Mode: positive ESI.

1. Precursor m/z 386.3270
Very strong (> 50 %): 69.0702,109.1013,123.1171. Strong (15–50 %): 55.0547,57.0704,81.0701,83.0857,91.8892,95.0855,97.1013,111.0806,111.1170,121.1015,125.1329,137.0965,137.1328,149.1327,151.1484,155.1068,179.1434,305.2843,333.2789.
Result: Ion formula C22H44NO4+; adduct and structure open. (p = 1.00). Elutes at 354 s.
Fragment ions: m/z 333.2789 C22H37O2+ (loss of 2 H2O + NH3) | m/z 305.2843 C21H37O+ (loss of CH7NO3) | m/z 179.1434 C12H19O+ | m/z 155.1068 C9H15O2+ | m/z 151.1484 C11H19+ | m/z 149.1327 C11H17+ | m/z 137.1328 C10H17+ | m/z 125.1329 C9H17+ | m/z 123.1171 C9H15+ | m/z 111.1170 C8H15+ | m/z 111.0806 C7H11O+ | m/z 109.1013 C8H13+ | m/z 97.1013 C7H13+ | m/z 95.0855 C7H11+ | m/z 83.0857 C6H11+ | m/z 81.0701 C6H9+ | m/z 69.0702 C5H9+ | m/z 57.0704 C4H9+ | m/z 55.0547 C4H7+

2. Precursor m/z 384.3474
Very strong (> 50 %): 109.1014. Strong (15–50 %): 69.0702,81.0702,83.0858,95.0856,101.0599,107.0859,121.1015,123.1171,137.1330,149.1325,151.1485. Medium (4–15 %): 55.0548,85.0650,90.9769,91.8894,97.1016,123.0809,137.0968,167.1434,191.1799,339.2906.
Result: C23H46NO3+; most likely C23H42O3 as [M+NH4]+. No structure assigned. (p = 0.92). Elutes at 367 s.
Fragment ions: m/z 339.2906 C21H39O3+ (loss of C2H7N) | m/z 191.1799 C14H23+ | m/z 167.1434 C11H19O+ | m/z 151.1485 C11H19+ | m/z 149.1325 C11H17+ | m/z 137.1330 C10H17+ | m/z 123.1171 C9H15+ | m/z 109.1014 C8H13+ | m/z 107.0859 C8H11+ | m/z 101.0599 C5H9O2+ | m/z 97.1016 C7H13+ | m/z 95.0856 C7H11+ | m/z 85.0650 C5H9O+ | m/z 83.0858 C6H11+ | m/z 81.0702 C6H9+ | m/z 69.0702 C5H9+ | m/z 55.0548 C4H7+

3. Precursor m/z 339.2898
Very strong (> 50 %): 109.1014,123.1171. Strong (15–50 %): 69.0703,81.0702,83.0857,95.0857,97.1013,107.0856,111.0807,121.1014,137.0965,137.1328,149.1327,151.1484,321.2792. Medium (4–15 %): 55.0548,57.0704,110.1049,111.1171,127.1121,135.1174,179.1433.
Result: Level 3: related to FA 18:2;O, with +C3H6 (+42.0470 Da). Ion C21H39O3+, neutral C21H38O3. The link is tentative. Elutes at 361 s.
Fragment ions: m/z 321.2792 C21H37O2+ (loss of H2O) | m/z 151.1484 C11H19+ | m/z 149.1327 C11H17+ | m/z 137.1328 C10H17+ | m/z 135.1174 C10H15+ | m/z 127.1121 C8H15O+ | m/z 123.1171 C9H15+ | m/z 111.1171 C8H15+ | m/z 111.0807 C7H11O+ | m/z 109.1014 C8H13+ | m/z 107.0856 C8H11+ | m/z 97.1013 C7H13+ | m/z 95.0857 C7H11+ | m/z 83.0857 C6H11+ | m/z 81.0702 C6H9+ | m/z 69.0703 C5H9+ | m/z 57.0704 C4H9+ | m/z 55.0548 C4H7+

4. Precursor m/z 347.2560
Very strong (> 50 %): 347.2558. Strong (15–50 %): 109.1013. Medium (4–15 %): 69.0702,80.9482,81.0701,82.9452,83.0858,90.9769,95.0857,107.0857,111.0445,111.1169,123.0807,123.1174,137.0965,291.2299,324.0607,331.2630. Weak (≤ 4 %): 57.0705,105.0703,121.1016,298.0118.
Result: C20H36NaO3+; most likely C20H36O3 as [M+Na]+. No structure assigned. Another ion of the same compound would help confirm this. (p = 0.90). Elutes at 345 s.
Fragment ions: m/z 347.2558 C20H36NaO3+ (precursor) | m/z 291.2299 C17H32NaO2+ (loss of C3H4O) | m/z 123.1174 C9H15+ | m/z 111.1169 C8H15+ | m/z 111.0445 C6H7O2+ | m/z 109.1013 C8H13+ | m/z 107.0857 C8H11+ | m/z 105.0703 C8H9+ | m/z 95.0857 C7H11+ | m/z 83.0858 C6H11+ | m/z 81.0701 C6H9+ | m/z 69.0702 C5H9+ | m/z 57.0705 C4H9+

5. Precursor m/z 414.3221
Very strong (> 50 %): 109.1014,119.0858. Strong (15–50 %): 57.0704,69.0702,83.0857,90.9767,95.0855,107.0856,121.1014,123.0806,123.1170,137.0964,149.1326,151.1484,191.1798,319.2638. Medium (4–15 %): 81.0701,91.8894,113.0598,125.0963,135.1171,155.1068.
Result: C23H44NO5+; most likely C23H40O5 as [M+NH4]+. No structure assigned. (p = 0.97). Elutes at 360 s.
Fragment ions: m/z 319.2638 C21H35O2+ (loss of C2H9NO3) | m/z 191.1798 C14H23+ | m/z 155.1068 C9H15O2+ | m/z 151.1484 C11H19+ | m/z 149.1326 C11H17+ | m/z 135.1171 C10H15+ | m/z 125.0963 C8H13O+ | m/z 123.1170 C9H15+ | m/z 119.0858 C9H11+ | m/z 113.0598 C6H9O2+ | m/z 109.1014 C8H13+ | m/z 107.0856 C8H11+ | m/z 95.0855 C7H11+ | m/z 83.0857 C6H11+ | m/z 81.0701 C6H9+ | m/z 69.0702 C5H9+ | m/z 57.0704 C4H9+

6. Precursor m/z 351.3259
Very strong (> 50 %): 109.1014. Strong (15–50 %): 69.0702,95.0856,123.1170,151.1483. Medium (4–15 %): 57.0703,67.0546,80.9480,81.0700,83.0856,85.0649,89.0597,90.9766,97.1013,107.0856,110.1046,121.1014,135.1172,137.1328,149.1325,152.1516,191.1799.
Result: C23H43O2+; most likely C23H42O2 as [M+H]+. No structure assigned. (p = 0.79). Elutes at 376 s.
Fragment ions: m/z 191.1799 C14H23+ | m/z 151.1483 C11H19+ | m/z 149.1325 C11H17+ | m/z 137.1328 C10H17+ | m/z 135.1172 C10H15+ | m/z 123.1170 C9H15+ | m/z 109.1014 C8H13+ | m/z 107.0856 C8H11+ | m/z 97.1013 C7H13+ | m/z 95.0856 C7H11+ | m/z 85.0649 C5H9O+ | m/z 83.0856 C6H11+ | m/z 81.0700 C6H9+ | m/z 69.0702 C5H9+ | m/z 67.0546 C5H7+ | m/z 57.0703 C4H9+

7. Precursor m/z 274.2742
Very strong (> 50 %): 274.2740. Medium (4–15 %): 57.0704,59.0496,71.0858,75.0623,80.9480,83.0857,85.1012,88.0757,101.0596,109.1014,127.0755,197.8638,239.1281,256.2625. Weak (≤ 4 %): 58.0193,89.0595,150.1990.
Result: Ion formula C16H36NO2+; adduct and structure open. (p = 0.97). Elutes at 370 s.
Fragment ions: m/z 274.2740 C16H36NO2+ (precursor) | m/z 109.1014 C8H13+ | m/z 101.0596 C5H9O2+ | m/z 88.0757 C4H10NO+ | m/z 85.1012 C6H13+ | m/z 83.0857 C6H11+ | m/z 71.0858 C5H11+ | m/z 59.0496 C3H7O+ | m/z 57.0704 C4H9+
Possible structures for C16H32O2 [M+NH4]+ (probability): Palmitic acid, CCCCCCCCCCCCCCCC(=O)O, p=0.17 | none of these, p=0.83

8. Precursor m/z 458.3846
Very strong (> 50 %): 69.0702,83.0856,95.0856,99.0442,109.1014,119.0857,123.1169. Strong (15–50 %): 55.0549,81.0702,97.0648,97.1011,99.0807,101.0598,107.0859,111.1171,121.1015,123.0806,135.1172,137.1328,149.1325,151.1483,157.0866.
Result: Best ion formula, uncertain: C26H52NO5+. (p = 0.82). Elutes at 361 s.
Fragment ions: m/z 157.0866 C8H13O3+ | m/z 151.1483 C11H19+ | m/z 149.1325 C11H17+ | m/z 137.1328 C10H17+ | m/z 135.1172 C10H15+ | m/z 123.1169 C9H15+ | m/z 119.0857 C9H11+ | m/z 111.1171 C8H15+ | m/z 109.1014 C8H13+ | m/z 107.0859 C8H11+ | m/z 101.0598 C5H9O2+ | m/z 99.0807 C6H11O+ | m/z 99.0442 C5H7O2+ | m/z 97.1011 C7H13+ | m/z 97.0648 C6H9O+ | m/z 95.0856 C7H11+ | m/z 83.0856 C6H11+ | m/z 81.0702 C6H9+ | m/z 69.0702 C5H9+ | m/z 55.0549 C4H7+

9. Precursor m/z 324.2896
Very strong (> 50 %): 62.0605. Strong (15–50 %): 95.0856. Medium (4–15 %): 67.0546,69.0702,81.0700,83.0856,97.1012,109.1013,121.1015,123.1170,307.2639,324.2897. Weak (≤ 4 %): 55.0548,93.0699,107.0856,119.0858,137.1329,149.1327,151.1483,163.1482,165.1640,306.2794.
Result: [M+H]+ of NAE 18:2, C20H37NO2. (p = 0.96). Elutes at 355 s.
Fragment ions: m/z 324.2897 C20H38NO2+ (precursor) | m/z 307.2639 C20H35O2+ (loss of NH3) | m/z 123.1170 C9H15+ | m/z 109.1013 C8H13+ | m/z 97.1012 C7H13+ | m/z 95.0856 C7H11+ | m/z 83.0856 C6H11+ | m/z 81.0700 C6H9+ | m/z 69.0702 C5H9+ | m/z 67.0546 C5H7+ | m/z 62.0605 C2H8NO+

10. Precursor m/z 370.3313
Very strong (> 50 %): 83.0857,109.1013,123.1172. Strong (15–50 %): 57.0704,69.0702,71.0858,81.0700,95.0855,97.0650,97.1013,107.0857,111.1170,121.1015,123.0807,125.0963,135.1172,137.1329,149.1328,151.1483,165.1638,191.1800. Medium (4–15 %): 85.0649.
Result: Ion formula C22H44NO3+; adduct and structure open. (p = 0.98). Elutes at 345 s.
Fragment ions: m/z 191.1800 C14H23+ | m/z 165.1638 C12H21+ | m/z 151.1483 C11H19+ | m/z 149.1328 C11H17+ | m/z 137.1329 C10H17+ | m/z 135.1172 C10H15+ | m/z 125.0963 C8H13O+ | m/z 123.1172 C9H15+ | m/z 111.1170 C8H15+ | m/z 109.1013 C8H13+ | m/z 107.0857 C8H11+ | m/z 97.1013 C7H13+ | m/z 97.0650 C6H9O+ | m/z 95.0855 C7H11+ | m/z 85.0649 C5H9O+ | m/z 83.0857 C6H11+ | m/z 81.0700 C6H9+ | m/z 71.0858 C5H11+ | m/z 69.0702 C5H9+ | m/z 57.0704 C4H9+

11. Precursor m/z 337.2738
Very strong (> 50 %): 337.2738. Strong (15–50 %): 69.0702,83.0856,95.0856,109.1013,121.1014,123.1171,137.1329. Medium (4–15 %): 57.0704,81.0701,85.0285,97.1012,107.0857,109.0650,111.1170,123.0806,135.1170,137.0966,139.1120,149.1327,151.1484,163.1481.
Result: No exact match. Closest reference: FA 18:3;O ([M+H]+ 295.2268), shifted by +42.0470 (+C3H6). Ion C21H37O3+, neutral C21H36O3. The formula is firmer than the structure. Elutes at 350 s.
Fragment ions: m/z 337.2738 C21H37O3+ (precursor) | m/z 163.1481 C12H19+ | m/z 151.1484 C11H19+ | m/z 149.1327 C11H17+ | m/z 139.1120 C9H15O+ | m/z 137.1329 C10H17+ | m/z 135.1170 C10H15+ | m/z 123.1171 C9H15+ | m/z 111.1170 C8H15+ | m/z 109.1013 C8H13+ | m/z 109.0650 C7H9O+ | m/z 107.0857 C8H11+ | m/z 97.1012 C7H13+ | m/z 95.0856 C7H11+ | m/z 83.0856 C6H11+ | m/z 81.0701 C6H9+ | m/z 69.0702 C5H9+ | m/z 57.0704 C4H9+

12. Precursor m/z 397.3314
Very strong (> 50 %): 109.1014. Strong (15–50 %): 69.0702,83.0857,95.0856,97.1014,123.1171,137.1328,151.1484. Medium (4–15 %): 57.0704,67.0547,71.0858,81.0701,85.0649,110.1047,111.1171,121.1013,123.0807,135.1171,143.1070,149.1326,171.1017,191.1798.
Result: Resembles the [M+H]+ spectrum of FA 22:1 (m/z 339.3258); the precursor differs by +C2H2O2. So [M+H]+ of C24H44O4. Treat the relationship as a lead only. Elutes at 374 s.
Fragment ions: m/z 191.1798 C14H23+ | m/z 171.1017 C9H15O3+ | m/z 151.1484 C11H19+ | m/z 149.1326 C11H17+ | m/z 143.1070 C8H15O2+ | m/z 137.1328 C10H17+ | m/z 135.1171 C10H15+ | m/z 123.1171 C9H15+ | m/z 111.1171 C8H15+ | m/z 109.1014 C8H13+ | m/z 97.1014 C7H13+ | m/z 95.0856 C7H11+ | m/z 85.0649 C5H9O+ | m/z 83.0857 C6H11+ | m/z 81.0701 C6H9+ | m/z 71.0858 C5H11+ | m/z 69.0702 C5H9+ | m/z 67.0547 C5H7+ | m/z 57.0704 C4H9+

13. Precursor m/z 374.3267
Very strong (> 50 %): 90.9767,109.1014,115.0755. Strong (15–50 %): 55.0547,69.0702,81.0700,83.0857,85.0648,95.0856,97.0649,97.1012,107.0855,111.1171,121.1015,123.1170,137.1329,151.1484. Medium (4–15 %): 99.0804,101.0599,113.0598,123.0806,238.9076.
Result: C21H44NO4+; most likely C21H40O4 as [M+NH4]+. No structure assigned. (p = 0.98). Elutes at 346 s.
Fragment ions: m/z 151.1484 C11H19+ | m/z 137.1329 C10H17+ | m/z 123.1170 C9H15+ | m/z 115.0755 C6H11O2+ | m/z 113.0598 C6H9O2+ | m/z 111.1171 C8H15+ | m/z 109.1014 C8H13+ | m/z 107.0855 C8H11+ | m/z 101.0599 C5H9O2+ | m/z 99.0804 C6H11O+ | m/z 97.1012 C7H13+ | m/z 97.0649 C6H9O+ | m/z 95.0856 C7H11+ | m/z 85.0648 C5H9O+ | m/z 83.0857 C6H11+ | m/z 81.0700 C6H9+ | m/z 69.0702 C5H9+ | m/z 55.0547 C4H7+

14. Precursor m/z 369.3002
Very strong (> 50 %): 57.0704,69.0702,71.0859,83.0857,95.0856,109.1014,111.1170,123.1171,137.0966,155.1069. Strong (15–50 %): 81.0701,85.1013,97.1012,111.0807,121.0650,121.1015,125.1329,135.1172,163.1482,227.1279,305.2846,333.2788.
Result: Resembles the [M+H]+ spectrum of FA 18:2 (m/z 281.2475); the precursor differs by +C4H8O2. Ion C22H41O4+, neutral C22H40O4. The link is tentative. Elutes at 353 s.
Fragment ions: m/z 333.2788 C22H37O2+ (loss of 2 H2O) | m/z 163.1482 C12H19+ | m/z 155.1069 C9H15O2+ | m/z 135.1172 C10H15+ | m/z 125.1329 C9H17+ | m/z 123.1171 C9H15+ | m/z 111.1170 C8H15+ | m/z 111.0807 C7H11O+ | m/z 109.1014 C8H13+ | m/z 97.1012 C7H13+ | m/z 95.0856 C7H11+ | m/z 85.1013 C6H13+ | m/z 83.0857 C6H11+ | m/z 81.0701 C6H9+ | m/z 71.0859 C5H11+ | m/z 69.0702 C5H9+ | m/z 57.0704 C4H9+

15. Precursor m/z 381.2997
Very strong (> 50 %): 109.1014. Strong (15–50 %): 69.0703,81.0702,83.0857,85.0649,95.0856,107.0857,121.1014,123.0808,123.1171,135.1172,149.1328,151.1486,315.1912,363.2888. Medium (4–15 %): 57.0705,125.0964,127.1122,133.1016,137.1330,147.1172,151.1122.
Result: Ion formula C23H41O4+; adduct and structure open. (p = 1.00). Elutes at 346 s.
Fragment ions: m/z 151.1486 C11H19+ | m/z 151.1122 C10H15O+ | m/z 149.1328 C11H17+ | m/z 147.1172 C11H15+ | m/z 137.1330 C10H17+ | m/z 135.1172 C10H15+ | m/z 133.1016 C10H13+ | m/z 127.1122 C8H15O+ | m/z 125.0964 C8H13O+ | m/z 123.1171 C9H15+ | m/z 109.1014 C8H13+ | m/z 107.0857 C8H11+ | m/z 95.0856 C7H11+ | m/z 85.0649 C5H9O+ | m/z 83.0857 C6H11+ | m/z 81.0702 C6H9+ | m/z 69.0703 C5H9+ | m/z 57.0705 C4H9+

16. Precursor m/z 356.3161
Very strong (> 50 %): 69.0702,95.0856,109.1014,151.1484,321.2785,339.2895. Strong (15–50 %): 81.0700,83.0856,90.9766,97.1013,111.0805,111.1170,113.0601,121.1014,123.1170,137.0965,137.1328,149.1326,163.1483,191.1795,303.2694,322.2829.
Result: C21H42NO3+; most likely C21H38O3 as [M+NH4]+. No structure assigned. (p = 0.96). Elutes at 368 s.
Fragment ions: m/z 339.2895 C21H39O3+ (loss of NH3) | m/z 321.2785 C21H37O2+ (loss of H2O + NH3) | m/z 303.2694 C21H35O+ (loss of 2 H2O + NH3) | m/z 191.1795 C14H23+ | m/z 163.1483 C12H19+ | m/z 151.1484 C11H19+ | m/z 149.1326 C11H17+ | m/z 137.1328 C10H17+ | m/z 123.1170 C9H15+ | m/z 113.0601 C6H9O2+ | m/z 111.1170 C8H15+ | m/z 111.0805 C7H11O+ | m/z 109.1014 C8H13+ | m/z 97.1013 C7H13+ | m/z 95.0856 C7H11+ | m/z 83.0856 C6H11+ | m/z 81.0700 C6H9+ | m/z 69.0702 C5H9+

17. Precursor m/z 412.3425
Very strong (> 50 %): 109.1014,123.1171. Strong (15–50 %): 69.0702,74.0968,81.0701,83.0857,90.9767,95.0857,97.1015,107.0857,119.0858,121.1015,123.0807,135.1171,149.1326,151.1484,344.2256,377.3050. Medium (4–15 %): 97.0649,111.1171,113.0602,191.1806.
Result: Ion formula C24H46NO4+; adduct and structure open. Class: Prenol lipids. (p = 1.00). Elutes at 367 s.
Fragment ions: m/z 377.3050 C24H41O3+ (loss of H2O + NH3) | m/z 191.1806 C14H23+ | m/z 151.1484 C11H19+ | m/z 149.1326 C11H17+ | m/z 135.1171 C10H15+ | m/z 123.1171 C9H15+ | m/z 119.0858 C9H11+ | m/z 113.0602 C6H9O2+ | m/z 111.1171 C8H15+ | m/z 109.1014 C8H13+ | m/z 107.0857 C8H11+ | m/z 97.1015 C7H13+ | m/z 97.0649 C6H9O+ | m/z 95.0857 C7H11+ | m/z 83.0857 C6H11+ | m/z 81.0701 C6H9+ | m/z 69.0702 C5H9+

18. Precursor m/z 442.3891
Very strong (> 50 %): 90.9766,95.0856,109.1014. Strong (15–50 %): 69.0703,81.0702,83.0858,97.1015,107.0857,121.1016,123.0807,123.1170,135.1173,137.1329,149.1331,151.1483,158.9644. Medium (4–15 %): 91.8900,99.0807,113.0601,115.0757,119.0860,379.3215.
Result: C26H52NO4+; most likely C26H48O4 as [M+NH4]+. No structure assigned. (p = 0.93). Elutes at 371 s.
Fragment ions: m/z 379.3215 C24H43O3+ (loss of C2H9NO) | m/z 151.1483 C11H19+ | m/z 149.1331 C11H17+ | m/z 137.1329 C10H17+ | m/z 135.1173 C10H15+ | m/z 123.1170 C9H15+ | m/z 119.0860 C9H11+ | m/z 115.0757 C6H11O2+ | m/z 113.0601 C6H9O2+ | m/z 109.1014 C8H13+ | m/z 107.0857 C8H11+ | m/z 99.0807 C6H11O+ | m/z 97.1015 C7H13+ | m/z 95.0856 C7H11+ | m/z 83.0858 C6H11+ | m/z 81.0702 C6H9+ | m/z 69.0703 C5H9+

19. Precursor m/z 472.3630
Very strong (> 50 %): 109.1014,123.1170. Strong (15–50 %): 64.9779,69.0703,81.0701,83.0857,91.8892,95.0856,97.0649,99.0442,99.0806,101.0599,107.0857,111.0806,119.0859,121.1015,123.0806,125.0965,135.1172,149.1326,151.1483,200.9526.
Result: C26H50NO6+; most likely C26H46O6 as [M+NH4]+. No structure assigned. (p = 0.91). Elutes at 346 s.
Fragment ions: m/z 151.1483 C11H19+ | m/z 149.1326 C11H17+ | m/z 135.1172 C10H15+ | m/z 125.0965 C8H13O+ | m/z 123.1170 C9H15+ | m/z 119.0859 C9H11+ | m/z 111.0806 C7H11O+ | m/z 109.1014 C8H13+ | m/z 107.0857 C8H11+ | m/z 101.0599 C5H9O2+ | m/z 99.0806 C6H11O+ | m/z 99.0442 C5H7O2+ | m/z 97.0649 C6H9O+ | m/z 95.0856 C7H11+ | m/z 83.0857 C6H11+ | m/z 81.0701 C6H9+ | m/z 69.0703 C5H9+

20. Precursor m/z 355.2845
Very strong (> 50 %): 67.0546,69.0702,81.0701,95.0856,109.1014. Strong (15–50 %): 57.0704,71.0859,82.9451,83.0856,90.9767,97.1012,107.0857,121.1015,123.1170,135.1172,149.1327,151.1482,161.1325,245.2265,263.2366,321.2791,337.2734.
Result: C21H39O4+; most likely C21H38O4 as [M+H]+. No structure assigned. Class: Fatty Acyls. (p = 0.93). Elutes at 373 s.
Fragment ions: m/z 337.2734 C21H37O3+ (loss of H2O) | m/z 263.2366 C18H31O+ (loss of C3H8O3) | m/z 245.2265 C18H29+ | m/z 161.1325 C12H17+ | m/z 151.1482 C11H19+ | m/z 149.1327 C11H17+ | m/z 135.1172 C10H15+ | m/z 123.1170 C9H15+ | m/z 109.1014 C8H13+ | m/z 107.0857 C8H11+ | m/z 97.1012 C7H13+ | m/z 95.0856 C7H11+ | m/z 83.0856 C6H11+ | m/z 81.0701 C6H9+ | m/z 71.0859 C5H11+ | m/z 69.0702 C5H9+ | m/z 67.0546 C5H7+ | m/z 57.0704 C4H9+

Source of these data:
Organism or sample type: Mus musculus
Acquired on: Q Exactive
Sample: treatment: mono-colonized with Clostridium ramosum; material: feces
Title: Mono-Colonized GF Reporter Mice
Tags: Germ-free, Mouse
